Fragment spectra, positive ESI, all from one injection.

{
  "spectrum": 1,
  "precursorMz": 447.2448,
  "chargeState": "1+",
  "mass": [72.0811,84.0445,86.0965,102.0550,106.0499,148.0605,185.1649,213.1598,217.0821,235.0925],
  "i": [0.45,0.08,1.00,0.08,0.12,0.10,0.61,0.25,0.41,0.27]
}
Likely formula C19H34N4O8 ([M+H]+, ion C19H35N4O8+). Class: Polypeptides. Retention 33 s.
Annotated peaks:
72.0811 C4H10N+
84.0445 C4H6NO+
86.0965 C5H12N+
102.0550 C4H8NO2+
106.0499 C3H8NO3+
148.0605 C5H10NO4+
185.1649 C10H21N2O+
213.1598 C11H21N2O2+
217.0821 C8H13N2O5+
235.0925 C8H15N2O6+

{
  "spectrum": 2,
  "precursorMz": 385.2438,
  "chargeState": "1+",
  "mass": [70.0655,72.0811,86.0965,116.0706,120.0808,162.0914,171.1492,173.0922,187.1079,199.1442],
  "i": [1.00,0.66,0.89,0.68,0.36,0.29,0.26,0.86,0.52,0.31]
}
Likely formula C18H32N4O5 ([M+H]+, ion C18H33N4O5+). Retention 85 s.
Annotated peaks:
70.0655 C4H8N+
72.0811 C4H10N+
86.0965 C5H12N+
116.0706 C5H10NO2+
120.0808 C8H10N+
162.0914 C10H12NO+
171.1492 C9H19N2O+
173.0922 C7H13N2O3+
187.1079 C8H15N2O3+
199.1442 C10H19N2O2+

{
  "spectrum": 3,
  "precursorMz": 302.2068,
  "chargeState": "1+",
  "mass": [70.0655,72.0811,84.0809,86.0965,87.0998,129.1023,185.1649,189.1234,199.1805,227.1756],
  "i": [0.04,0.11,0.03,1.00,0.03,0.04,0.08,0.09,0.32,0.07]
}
Likely formula C14H27N3O4 ([M+H]+, ion C14H28N3O4+). Retention 77 s.
Annotated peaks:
70.0655 C4H8N+
72.0811 C4H10N+
86.0965 C5H12N+
185.1649 C10H21N2O+
189.1234 C8H17N2O3+
199.1805 C11H23N2O+
227.1756 C12H23N2O2+ (C2H5NO2 lost)

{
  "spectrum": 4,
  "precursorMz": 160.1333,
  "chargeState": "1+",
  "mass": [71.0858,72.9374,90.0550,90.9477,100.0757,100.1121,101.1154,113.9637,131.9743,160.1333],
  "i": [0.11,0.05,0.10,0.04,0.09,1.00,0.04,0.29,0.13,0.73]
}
Ion formula C8H18NO2+; adduct and structure open. Retention 33 s.
Annotated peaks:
71.0858 C5H11+ (C3H7NO2 lost)
90.0550 C3H8NO2+ (C5H10 lost)
100.0757 C5H10NO+ (C3H8O lost)
100.1121 C6H14N+ (C2H4O2 lost)
160.1333 precursor

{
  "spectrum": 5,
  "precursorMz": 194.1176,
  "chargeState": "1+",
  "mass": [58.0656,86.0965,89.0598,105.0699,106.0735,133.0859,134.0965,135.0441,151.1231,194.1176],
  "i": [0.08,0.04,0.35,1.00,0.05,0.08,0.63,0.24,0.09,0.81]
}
Likely formula C11H15NO2 ([M+H]+, ion C11H16NO2+). Retention 58 s.
Candidates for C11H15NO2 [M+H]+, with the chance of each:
0.34 3-(2-phenylethylamino)propanoic acid, O=C(O)CCNCCc1ccccc1
0.66 none of these
Annotated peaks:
58.0656 C3H8N+
105.0699 C8H9+ (C3H7NO2 lost)
134.0965 C9H12N+ (C2H4O2 lost)
135.0441 C8H7O2+ (C3H9N lost)
194.1176 precursor

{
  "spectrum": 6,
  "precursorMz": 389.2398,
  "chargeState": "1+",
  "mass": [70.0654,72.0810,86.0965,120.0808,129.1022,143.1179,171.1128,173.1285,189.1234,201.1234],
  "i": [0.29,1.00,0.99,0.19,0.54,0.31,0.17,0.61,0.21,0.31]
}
Likely formula C17H32N4O6 ([M+H]+, ion C17H33N4O6+). Retention 87 s.
Annotated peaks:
70.0654 C4H8N+
72.0810 C4H10N+
86.0965 C5H12N+
120.0808 C8H10N+
129.1022 C6H13N2O+
143.1179 C7H15N2O+
171.1128 C8H15N2O2+
173.1285 C8H17N2O2+
189.1234 C8H17N2O3+
201.1234 C9H17N2O3+

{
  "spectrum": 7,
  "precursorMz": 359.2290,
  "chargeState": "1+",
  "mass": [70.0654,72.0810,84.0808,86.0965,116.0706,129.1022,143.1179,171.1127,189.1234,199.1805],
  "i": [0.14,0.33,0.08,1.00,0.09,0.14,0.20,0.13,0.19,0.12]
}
Likely formula C16H30N4O5 ([M+H]+, ion C16H31N4O5+). Retention 85 s.
Annotated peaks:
70.0654 C4H8N+
72.0810 C4H10N+
84.0808 C5H10N+
86.0965 C5H12N+
116.0706 C5H10NO2+
129.1022 C6H13N2O+
143.1179 C7H15N2O+
171.1127 C8H15N2O2+
189.1234 C8H17N2O3+
199.1805 C11H23N2O+

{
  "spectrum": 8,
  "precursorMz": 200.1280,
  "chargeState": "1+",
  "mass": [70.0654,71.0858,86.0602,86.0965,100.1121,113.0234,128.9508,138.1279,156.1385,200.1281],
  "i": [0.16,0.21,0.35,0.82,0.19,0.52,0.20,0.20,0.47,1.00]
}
Ion formula C10H18NO3+; adduct and structure open. Retention 39 s.
Annotated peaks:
70.0654 C4H8N+
71.0858 C5H11+
86.0602 C4H8NO+
86.0965 C5H12N+
100.1121 C6H14N+
113.0234 C5H5O3+ (C5H13N lost)
138.1279 C9H16N+ (CH2O3 lost)
156.1385 C9H18NO+ (CO2 lost)
200.1281 precursor

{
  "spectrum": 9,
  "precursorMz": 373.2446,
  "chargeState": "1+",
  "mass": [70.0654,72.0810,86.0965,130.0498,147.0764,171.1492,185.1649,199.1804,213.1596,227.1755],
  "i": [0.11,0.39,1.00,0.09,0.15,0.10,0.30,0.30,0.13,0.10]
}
Likely formula C17H32N4O5 ([M+H]+, ion C17H33N4O5+). Class: Polypeptides. Retention 63 s.
Candidates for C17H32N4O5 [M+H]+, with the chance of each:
0.15 CCC(C)C(NC(=O)C(N)C(C)C)C(=O)NC(C)C(=O)NC(C)C(=O)O (in silico)
0.85 none of these
Annotated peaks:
70.0654 C4H8N+
72.0810 C4H10N+
86.0965 C5H12N+
130.0498 C5H8NO3+
147.0764 C5H11N2O3+
171.1492 C9H19N2O+
185.1649 C10H21N2O+
199.1804 C11H23N2O+
213.1596 C11H21N2O2+
227.1755 C12H23N2O2+

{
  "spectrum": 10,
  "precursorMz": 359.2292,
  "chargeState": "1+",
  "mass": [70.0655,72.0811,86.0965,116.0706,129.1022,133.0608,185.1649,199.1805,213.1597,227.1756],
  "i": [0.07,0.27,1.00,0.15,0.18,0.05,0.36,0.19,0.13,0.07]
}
Likely formula C16H30N4O5 ([M+H]+, ion C16H31N4O5+). Retention 63 s.
Annotated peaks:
70.0655 C4H8N+
72.0811 C4H10N+
86.0965 C5H12N+
116.0706 C5H10NO2+
129.1022 C6H13N2O+
133.0608 C4H9N2O3+
185.1649 C10H21N2O+
199.1805 C11H23N2O+
213.1597 C11H21N2O2+
227.1756 C12H23N2O2+

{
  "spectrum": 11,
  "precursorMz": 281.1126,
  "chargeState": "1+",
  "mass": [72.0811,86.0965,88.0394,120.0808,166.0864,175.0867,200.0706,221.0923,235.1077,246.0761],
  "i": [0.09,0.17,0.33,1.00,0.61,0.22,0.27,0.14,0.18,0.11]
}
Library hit: Asp-Phe; C13H16N2O5; [M+H]+; NC(CC(=O)O)C(=O)NC(Cc1ccccc1)C(=O)O. Retention 56 s.
Annotated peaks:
88.0394 C3H6NO2+
120.0808 C8H10N+ phenylalanine immonium
166.0864 C9H12NO2+
175.0867 C10H11N2O+
200.0706 C12H10NO2+ (CH7NO3 lost)
221.0923 C11H13N2O3+ (C2H4O2 lost)
235.1077 C12H15N2O3+ (CH2O2 lost)
246.0761 C13H12NO4+ (H2O + NH3 lost)

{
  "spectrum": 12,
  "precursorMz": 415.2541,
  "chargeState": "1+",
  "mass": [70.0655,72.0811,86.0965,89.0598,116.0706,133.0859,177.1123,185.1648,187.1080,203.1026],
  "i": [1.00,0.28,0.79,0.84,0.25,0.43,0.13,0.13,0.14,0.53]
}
Likely formula C19H34N4O6 ([M+H]+, ion C19H35N4O6+). Retention 62 s.
Annotated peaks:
70.0655 C4H8N+
72.0811 C4H10N+
86.0965 C5H12N+
89.0598 C4H9O2+
116.0706 C5H10NO2+
133.0859 C6H13O3+
177.1123 C8H17O4+
185.1648 C10H21N2O+
187.1080 C8H15N2O3+
203.1026 C8H15N2O4+

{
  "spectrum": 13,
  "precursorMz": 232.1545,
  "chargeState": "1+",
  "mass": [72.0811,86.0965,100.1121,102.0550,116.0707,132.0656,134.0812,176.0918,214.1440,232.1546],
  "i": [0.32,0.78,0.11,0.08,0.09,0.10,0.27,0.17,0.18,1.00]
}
Ion formula C11H22NO4+; adduct and structure open. Retention 29 s.
Annotated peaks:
72.0811 C4H10N+
86.0965 C5H12N+
100.1121 C6H14N+
102.0550 C4H8NO2+
116.0707 C5H10NO2+
132.0656 C5H10NO3+
134.0812 C5H12NO3+ (C6H10O lost)
176.0918 C7H14NO4+ (C4H8 lost)
214.1440 C11H20NO3+ (H2O lost)
232.1546 precursor

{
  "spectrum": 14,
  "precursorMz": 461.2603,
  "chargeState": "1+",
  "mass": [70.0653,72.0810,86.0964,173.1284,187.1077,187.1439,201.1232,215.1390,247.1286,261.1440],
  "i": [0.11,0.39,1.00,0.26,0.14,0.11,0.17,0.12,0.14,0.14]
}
Likely formula C20H36N4O8 ([M+H]+, ion C20H37N4O8+). Retention 89 s.
Annotated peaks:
70.0653 C4H8N+
72.0810 C4H10N+
86.0964 C5H12N+
173.1284 C8H17N2O2+
187.1077 C8H15N2O3+
187.1439 C9H19N2O2+
201.1232 C9H17N2O3+
215.1390 C10H19N2O3+
247.1286 C10H19N2O5+
261.1440 C11H21N2O5+

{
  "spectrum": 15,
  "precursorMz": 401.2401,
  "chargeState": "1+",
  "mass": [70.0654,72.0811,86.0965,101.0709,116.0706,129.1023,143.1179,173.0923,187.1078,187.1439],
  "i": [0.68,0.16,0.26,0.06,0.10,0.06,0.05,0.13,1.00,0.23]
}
Likely formula C18H32N4O6 ([M+H]+, ion C18H33N4O6+). Class: Polypeptides. Retention 66 s.
Candidates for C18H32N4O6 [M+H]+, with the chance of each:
0.08 CCC(C)C(NC(=O)C(N)C(C)O)C(=O)N1CCCC1C(=O)NC(C)C(=O)O (in silico)
0.06 CC(C)CC(NC(=O)C(N)C(C)O)C(=O)N1CCCC1C(=O)NC(C)C(=O)O (in silico)
0.86 none of these
Annotated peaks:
70.0654 C4H8N+
72.0811 C4H10N+
86.0965 C5H12N+
101.0709 C4H9N2O+
116.0706 C5H10NO2+
129.1023 C6H13N2O+
143.1179 C7H15N2O+
173.0923 C7H13N2O3+
187.1078 C8H15N2O3+
187.1439 C9H19N2O2+

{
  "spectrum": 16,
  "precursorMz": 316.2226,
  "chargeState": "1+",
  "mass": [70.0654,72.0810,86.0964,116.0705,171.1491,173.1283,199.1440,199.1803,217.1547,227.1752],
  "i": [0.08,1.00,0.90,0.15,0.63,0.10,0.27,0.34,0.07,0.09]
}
Likely formula C15H29N3O4 ([M+H]+, ion C15H30N3O4+). Retention 90 s.
Annotated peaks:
70.0654 C4H8N+
72.0810 C4H10N+
86.0964 C5H12N+
116.0705 C5H10NO2+
171.1491 C9H19N2O+
173.1283 C8H17N2O2+
199.1440 C10H19N2O2+
199.1803 C11H23N2O+
217.1547 C10H21N2O3+ (C5H9NO lost)
227.1752 C12H23N2O2+ (C3H7NO2 lost)

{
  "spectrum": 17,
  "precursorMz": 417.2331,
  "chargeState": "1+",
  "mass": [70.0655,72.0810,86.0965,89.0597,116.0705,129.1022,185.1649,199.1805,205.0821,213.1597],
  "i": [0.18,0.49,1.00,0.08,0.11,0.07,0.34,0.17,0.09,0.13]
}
Likely formula C18H32N4O7 ([M+H]+, ion C18H33N4O7+). Retention 59 s.
Annotated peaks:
70.0655 C4H8N+
72.0810 C4H10N+
86.0965 C5H12N+
89.0597 C4H9O2+
116.0705 C5H10NO2+
129.1022 C6H13N2O+
185.1649 C10H21N2O+
199.1805 C11H23N2O+
205.0821 C7H13N2O5+
213.1597 C11H21N2O2+

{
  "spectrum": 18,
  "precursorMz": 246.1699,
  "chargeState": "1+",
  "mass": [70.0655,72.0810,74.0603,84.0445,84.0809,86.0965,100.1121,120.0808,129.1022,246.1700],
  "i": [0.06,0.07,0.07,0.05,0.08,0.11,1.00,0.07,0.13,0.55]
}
Ion formula probably C12H24NO4+. Retention 74 s.
Annotated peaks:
70.0655 C4H8N+
72.0810 C4H10N+
74.0603 C3H8NO+
84.0445 C4H6NO+
84.0809 C5H10N+
86.0965 C5H12N+
100.1121 C6H14N+
120.0808 C8H10N+
246.1700 precursor

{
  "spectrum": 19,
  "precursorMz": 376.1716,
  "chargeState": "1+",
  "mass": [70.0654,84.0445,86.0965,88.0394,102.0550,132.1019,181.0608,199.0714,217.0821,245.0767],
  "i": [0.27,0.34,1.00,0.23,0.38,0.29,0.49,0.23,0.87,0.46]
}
Likely formula C15H25N3O8 ([M+H]+, ion C15H26N3O8+). Retention 54 s.
Candidates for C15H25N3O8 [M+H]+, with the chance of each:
0.10 Asp-Glu-Leu, CC(C)CC(NC(=O)C(CCC(=O)O)NC(=O)C(N)CC(=O)O)C(=O)O
0.07 Asp-Glu-Ile, CCC(C)C(NC(=O)C(CCC(=O)O)NC(=O)C(N)CC(=O)O)C(=O)O
0.04 Glu-Asp-Ile, CCC(C)C(NC(=O)C(CC(=O)O)NC(=O)C(N)CCC(=O)O)C(=O)O
0.79 none of these
Annotated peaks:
70.0654 C4H8N+
84.0445 C4H6NO+
86.0965 C5H12N+
88.0394 C3H6NO2+
102.0550 C4H8NO2+
132.1019 C6H14NO2+
181.0608 C8H9N2O3+
199.0714 C8H11N2O4+
217.0821 C8H13N2O5+
245.0767 C9H13N2O6+

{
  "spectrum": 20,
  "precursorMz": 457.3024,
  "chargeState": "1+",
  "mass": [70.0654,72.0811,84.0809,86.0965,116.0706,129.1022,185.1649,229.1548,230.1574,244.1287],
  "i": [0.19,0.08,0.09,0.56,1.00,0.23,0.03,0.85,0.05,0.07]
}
Ion formula C22H41N4O6+; adduct and structure open. Class: Carboxylic acids and derivatives. Retention 57 s.
Annotated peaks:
70.0654 C4H8N+
72.0811 C4H10N+
84.0809 C5H10N+
86.0965 C5H12N+
116.0706 C5H10NO2+
129.1022 C6H13N2O+
229.1548 C11H21N2O3+
244.1287 C10H18N3O4+

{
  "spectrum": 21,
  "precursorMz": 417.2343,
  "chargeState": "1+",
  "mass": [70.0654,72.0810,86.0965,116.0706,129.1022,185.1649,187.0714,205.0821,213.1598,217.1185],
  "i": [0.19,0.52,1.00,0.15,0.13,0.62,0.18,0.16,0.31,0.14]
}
Likely formula C18H32N4O7 ([M+H]+, ion C18H33N4O7+). Class: Polypeptides. Retention 35 s.
Annotated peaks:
70.0654 C4H8N+
72.0810 C4H10N+
86.0965 C5H12N+
116.0706 C5H10NO2+
129.1022 C6H13N2O+
185.1649 C10H21N2O+
187.0714 C7H11N2O4+
205.0821 C7H13N2O5+
213.1598 C11H21N2O2+
217.1185 C9H17N2O4+

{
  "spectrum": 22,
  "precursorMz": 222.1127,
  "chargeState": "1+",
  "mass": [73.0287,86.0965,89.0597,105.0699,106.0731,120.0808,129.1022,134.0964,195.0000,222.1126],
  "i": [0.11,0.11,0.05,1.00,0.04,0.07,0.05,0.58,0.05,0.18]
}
Likely formula C12H15NO3 ([M+H]+, ion C12H16NO3+). Retention 63 s.
Annotated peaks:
73.0287 C3H5O2+
86.0965 C5H12N+
105.0699 C8H9+
120.0808 C8H10N+
134.0964 C9H12N+ (C3H4O3 lost)
222.1126 precursor

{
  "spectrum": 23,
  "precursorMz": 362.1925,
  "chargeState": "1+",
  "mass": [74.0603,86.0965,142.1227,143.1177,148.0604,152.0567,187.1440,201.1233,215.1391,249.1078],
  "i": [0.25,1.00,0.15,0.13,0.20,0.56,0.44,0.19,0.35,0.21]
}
Likely formula C15H27N3O7 ([M+H]+, ion C15H28N3O7+). Retention 27 s.
Candidates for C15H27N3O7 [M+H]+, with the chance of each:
0.12 Leu-Thr-Glu, CC(C)CC(N)C(=O)NC(C(=O)NC(CCC(=O)O)C(=O)O)C(C)O
0.09 Ile-Thr-Glu, CCC(C)C(N)C(=O)NC(C(=O)NC(CCC(=O)O)C(=O)O)C(C)O
0.79 none of these
Annotated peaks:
74.0603 C3H8NO+
86.0965 C5H12N+
142.1227 C8H16NO+
143.1177 C7H15N2O+
148.0604 C5H10NO4+
187.1440 C9H19N2O2+
201.1233 C9H17N2O3+
215.1391 C10H19N2O3+
249.1078 C9H17N2O6+

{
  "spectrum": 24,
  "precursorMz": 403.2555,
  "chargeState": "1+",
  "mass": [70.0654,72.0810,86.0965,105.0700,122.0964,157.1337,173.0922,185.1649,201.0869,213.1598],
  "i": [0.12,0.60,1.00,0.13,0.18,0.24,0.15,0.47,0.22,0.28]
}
Likely formula C18H34N4O6 ([M+H]+, ion C18H35N4O6+). Retention 44 s.
Annotated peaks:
70.0654 C4H8N+
72.0810 C4H10N+
86.0965 C5H12N+
105.0700 C8H9+
122.0964 C8H12N+
157.1337 C8H17N2O+
173.0922 C7H13N2O3+
185.1649 C10H21N2O+
201.0869 C8H13N2O4+
213.1598 C11H21N2O2+

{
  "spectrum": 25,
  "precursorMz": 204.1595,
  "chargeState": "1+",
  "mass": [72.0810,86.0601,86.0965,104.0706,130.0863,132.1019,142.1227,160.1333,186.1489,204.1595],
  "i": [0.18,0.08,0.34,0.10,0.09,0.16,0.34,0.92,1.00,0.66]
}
Likely formula C10H21NO3 ([M+H]+, ion C10H22NO3+). Retention 29 s.
Candidates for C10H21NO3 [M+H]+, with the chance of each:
0.13 CCCCCCNC(C(=O)O)C(C)O
0.04 CCC(C)C(C)NC(C(=O)O)C(C)O
0.83 none of these
Annotated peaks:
72.0810 C4H10N+
86.0601 C4H8NO+
86.0965 C5H12N+
104.0706 C4H10NO2+
130.0863 C6H12NO2+ (C4H10O lost)
132.1019 C6H14NO2+ (C4H8O lost)
142.1227 C8H16NO+ (C2H6O2 lost)
160.1333 C8H18NO2+ (C2H4O lost)
186.1489 C10H20NO2+ (H2O lost)
204.1595 precursor

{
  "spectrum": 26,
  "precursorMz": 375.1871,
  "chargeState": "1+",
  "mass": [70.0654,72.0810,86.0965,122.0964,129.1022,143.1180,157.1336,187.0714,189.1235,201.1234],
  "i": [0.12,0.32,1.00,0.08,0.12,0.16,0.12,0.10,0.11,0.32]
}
Likely formula C15H26N4O7 ([M+H]+, ion C15H27N4O7+). Class: Polypeptides. Retention 37 s.
Annotated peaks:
70.0654 C4H8N+
72.0810 C4H10N+
86.0965 C5H12N+
122.0964 C8H12N+
129.1022 C6H13N2O+
143.1180 C7H15N2O+
157.1336 C8H17N2O+
187.0714 C7H11N2O4+
189.1235 C8H17N2O3+
201.1234 C9H17N2O3+

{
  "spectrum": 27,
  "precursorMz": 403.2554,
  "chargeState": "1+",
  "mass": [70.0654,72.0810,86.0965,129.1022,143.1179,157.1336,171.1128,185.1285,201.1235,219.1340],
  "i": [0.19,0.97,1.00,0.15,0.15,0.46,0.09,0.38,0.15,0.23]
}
Likely formula C18H34N4O6 ([M+H]+, ion C18H35N4O6+). Retention 80 s.
Annotated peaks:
70.0654 C4H8N+
72.0810 C4H10N+
86.0965 C5H12N+
129.1022 C6H13N2O+
143.1179 C7H15N2O+
157.1336 C8H17N2O+
171.1128 C8H15N2O2+
185.1285 C9H17N2O2+
201.1235 C9H17N2O3+
219.1340 C9H19N2O4+

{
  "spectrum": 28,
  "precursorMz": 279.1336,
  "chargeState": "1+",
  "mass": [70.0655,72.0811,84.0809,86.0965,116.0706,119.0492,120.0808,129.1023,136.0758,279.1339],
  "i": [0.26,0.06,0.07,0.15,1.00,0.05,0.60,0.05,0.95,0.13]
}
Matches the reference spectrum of tyrosyl-proline. Formula C14H18N2O4, ion [M+H]+, structure c1(O)ccc(CC(N)C(=O)N2CCCC2C(=O)O)cc1. Retention 32 s.
Annotated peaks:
70.0655 C4H8N+ pyrrolinium (proline/pyrrolidine immonium)
72.0811 C4H10N+
84.0809 C5H10N+
86.0965 C5H12N+
116.0706 C5H10NO2+
119.0492 C8H7O+
120.0808 C8H10N+ phenylalanine immonium
136.0758 C8H10NO+ tyrosine immonium
279.1339 precursor

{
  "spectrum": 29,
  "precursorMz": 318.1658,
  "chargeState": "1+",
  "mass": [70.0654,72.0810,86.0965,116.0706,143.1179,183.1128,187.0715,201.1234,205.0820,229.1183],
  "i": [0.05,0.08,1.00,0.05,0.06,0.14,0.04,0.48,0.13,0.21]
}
Likely formula C13H23N3O6 ([M+H]+, ion C13H24N3O6+). Class: Polypeptides. Retention 36 s.
Candidates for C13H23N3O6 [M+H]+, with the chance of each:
0.43 Ile-Asp-Ala, CCC(C)C(N)C(=O)NC(CC(=O)O)C(=O)NC(C)C(=O)O
0.09 Leu-Asp-Ala, CC(C)CC(N)C(=O)NC(CC(=O)O)C(=O)NC(C)C(=O)O
0.48 none of these
Annotated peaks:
70.0654 C4H8N+
72.0810 C4H10N+
86.0965 C5H12N+
116.0706 C5H10NO2+
143.1179 C7H15N2O+
183.1128 C9H15N2O2+
187.0715 C7H11N2O4+
201.1234 C9H17N2O3+
205.0820 C7H13N2O5+
229.1183 C10H17N2O4+ (C3H7NO2 lost)

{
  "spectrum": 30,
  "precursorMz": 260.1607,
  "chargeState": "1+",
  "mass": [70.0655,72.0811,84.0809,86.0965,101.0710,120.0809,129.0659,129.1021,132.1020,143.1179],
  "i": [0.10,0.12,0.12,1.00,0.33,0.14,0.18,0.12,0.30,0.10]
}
Likely formula C11H21N3O4 ([M+H]+, ion C11H22N3O4+). Retention 47 s.
Candidates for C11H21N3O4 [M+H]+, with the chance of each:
0.11 Ala-Gly-Ile, CCC(C)C(NC(=O)CNC(=O)C(C)N)C(=O)O
0.03 Ala-Gly-Leu, CC(C)CC(NC(=O)CNC(=O)C(C)N)C(=O)O
0.86 none of these
Annotated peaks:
70.0655 C4H8N+
72.0811 C4H10N+
84.0809 C5H10N+
86.0965 C5H12N+
101.0710 C4H9N2O+
120.0809 C8H10N+
129.0659 C5H9N2O2+
129.1021 C6H13N2O+
132.1020 C6H14NO2+
143.1179 C7H15N2O+

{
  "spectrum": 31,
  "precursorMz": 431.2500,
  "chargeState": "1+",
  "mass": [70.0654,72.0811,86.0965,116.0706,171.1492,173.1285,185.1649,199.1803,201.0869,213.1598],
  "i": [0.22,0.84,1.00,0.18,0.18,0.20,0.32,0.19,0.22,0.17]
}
Likely formula C19H34N4O7 ([M+H]+, ion C19H35N4O7+). Retention 63 s.
Annotated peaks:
70.0654 C4H8N+
72.0811 C4H10N+
86.0965 C5H12N+
116.0706 C5H10NO2+
171.1492 C9H19N2O+
173.1285 C8H17N2O2+
185.1649 C10H21N2O+
199.1803 C11H23N2O+
201.0869 C8H13N2O4+
213.1598 C11H21N2O2+

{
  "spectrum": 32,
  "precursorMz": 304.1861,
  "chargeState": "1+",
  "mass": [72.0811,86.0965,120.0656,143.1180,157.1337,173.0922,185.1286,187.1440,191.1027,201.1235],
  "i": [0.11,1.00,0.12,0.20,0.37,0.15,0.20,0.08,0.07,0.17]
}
Likely formula C13H25N3O5 ([M+H]+, ion C13H26N3O5+). Retention 28 s.
Candidates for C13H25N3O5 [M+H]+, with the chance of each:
0.24 Ile-Ala-Thr, CCC(C)C(N)C(=O)NC(C)C(=O)NC(C(=O)O)C(C)O
0.06 Leu-Ala-Thr, CC(C)CC(N)C(=O)NC(C)C(=O)NC(C(=O)O)C(C)O
0.70 none of these
Annotated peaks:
72.0811 C4H10N+
86.0965 C5H12N+
120.0656 C4H10NO3+
143.1180 C7H15N2O+
157.1337 C8H17N2O+
173.0922 C7H13N2O3+
185.1286 C9H17N2O2+
187.1440 C9H19N2O2+
191.1027 C7H15N2O4+
201.1235 C9H17N2O3+

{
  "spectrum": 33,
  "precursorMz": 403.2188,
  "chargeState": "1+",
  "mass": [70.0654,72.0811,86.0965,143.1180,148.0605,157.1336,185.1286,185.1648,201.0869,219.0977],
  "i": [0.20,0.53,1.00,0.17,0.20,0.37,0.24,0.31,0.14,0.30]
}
Likely formula C17H30N4O7 ([M+H]+, ion C17H31N4O7+). Retention 34 s.
Annotated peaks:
70.0654 C4H8N+
72.0811 C4H10N+
86.0965 C5H12N+
143.1180 C7H15N2O+
148.0605 C5H10NO4+
157.1336 C8H17N2O+
185.1286 C9H17N2O2+
185.1648 C10H21N2O+
201.0869 C8H13N2O4+
219.0977 C8H15N2O5+

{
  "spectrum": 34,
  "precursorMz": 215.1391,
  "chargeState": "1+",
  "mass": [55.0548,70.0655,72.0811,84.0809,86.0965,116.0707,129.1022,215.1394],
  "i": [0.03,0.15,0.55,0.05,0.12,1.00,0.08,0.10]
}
Neutral formula C10H18N2O3 ([M+H]+); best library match Valylproline, SMILES CC(C)C(N)C(=O)N1CCCC1C(=O)O. Stereochemistry is not determined. Retention 37 s.
Annotated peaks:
55.0548 C4H7+
70.0655 C4H8N+ pyrrolinium (proline/pyrrolidine immonium)
72.0811 C4H10N+ valine immonium
84.0809 C5H10N+
86.0965 C5H12N+
116.0707 C5H10NO2+ (C5H9NO lost)
129.1022 C6H13N2O+ (C4H6O2 lost)
215.1394 precursor

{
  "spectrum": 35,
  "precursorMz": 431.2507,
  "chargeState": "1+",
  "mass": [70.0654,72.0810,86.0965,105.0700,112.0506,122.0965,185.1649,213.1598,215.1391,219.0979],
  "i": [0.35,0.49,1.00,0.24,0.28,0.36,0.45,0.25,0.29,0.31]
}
Likely formula C19H34N4O7 ([M+H]+, ion C19H35N4O7+). Retention 41 s.
Annotated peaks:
70.0654 C4H8N+
72.0810 C4H10N+
86.0965 C5H12N+
105.0700 C8H9+
112.0506 C4H6N3O+
122.0965 C8H12N+
185.1649 C10H21N2O+
213.1598 C11H21N2O2+
215.1391 C10H19N2O3+
219.0979 C8H15N2O5+

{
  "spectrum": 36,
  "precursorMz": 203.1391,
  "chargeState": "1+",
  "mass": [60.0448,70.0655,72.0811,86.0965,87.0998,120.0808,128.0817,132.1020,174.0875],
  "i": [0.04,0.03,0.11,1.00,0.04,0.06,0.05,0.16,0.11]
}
Likely formula C9H18N2O3 ([M+H]+, ion C9H19N2O3+). Class: Carboxylic acids and derivatives. Retention 45 s.
Candidates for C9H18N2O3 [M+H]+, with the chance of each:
0.13 Ala-Ile, CCC(C)C(NC(=O)C(C)N)C(=O)O
0.04 Ala-Leu, CC(C)CC(NC(=O)C(C)N)C(=O)O
0.83 none of these
Annotated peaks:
60.0448 C2H6NO+
72.0811 C4H10N+
86.0965 C5H12N+
120.0808 C8H10N+ (CH9NO3 lost)
132.1020 C6H14NO2+ (C3H5NO lost)

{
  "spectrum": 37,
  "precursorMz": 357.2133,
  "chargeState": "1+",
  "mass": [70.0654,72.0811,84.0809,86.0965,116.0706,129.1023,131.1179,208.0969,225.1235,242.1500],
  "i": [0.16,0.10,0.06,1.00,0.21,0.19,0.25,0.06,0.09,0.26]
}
Likely formula C16H28N4O5 ([M+H]+, ion C16H29N4O5+). Retention 52 s.
Candidates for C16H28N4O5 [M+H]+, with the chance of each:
0.29 Ile-Gln-Pro, CCC(C)C(N)C(=O)NC(CCC(N)=O)C(=O)N1CCCC1C(=O)O
0.06 Leu-Gln-Pro, CC(C)CC(N)C(=O)NC(CCC(N)=O)C(=O)N1CCCC1C(=O)O
0.65 none of these
Annotated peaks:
70.0654 C4H8N+
72.0811 C4H10N+
84.0809 C5H10N+
86.0965 C5H12N+
116.0706 C5H10NO2+
129.1023 C6H13N2O+
131.1179 C6H15N2O+
208.0969 C11H14NO3+
225.1235 C11H17N2O3+
242.1500 C11H20N3O3+

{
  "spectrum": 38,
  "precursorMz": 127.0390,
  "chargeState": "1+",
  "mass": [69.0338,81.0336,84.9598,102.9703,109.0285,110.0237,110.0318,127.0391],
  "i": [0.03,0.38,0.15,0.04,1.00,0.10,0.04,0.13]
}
Ion formula C6H7O3+; adduct and structure open. Retention 32 s.
Annotated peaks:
81.0336 C5H5O+ (CH2O2 lost)
109.0285 C6H5O2+ (H2O lost)
127.0391 precursor

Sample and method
Source given for the study: environmental samples
Instrument: Q Exactive
Preparation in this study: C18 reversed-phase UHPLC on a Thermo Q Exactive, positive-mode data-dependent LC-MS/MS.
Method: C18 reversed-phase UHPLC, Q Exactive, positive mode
Study: EMP 500 Metabolomics
Keywords: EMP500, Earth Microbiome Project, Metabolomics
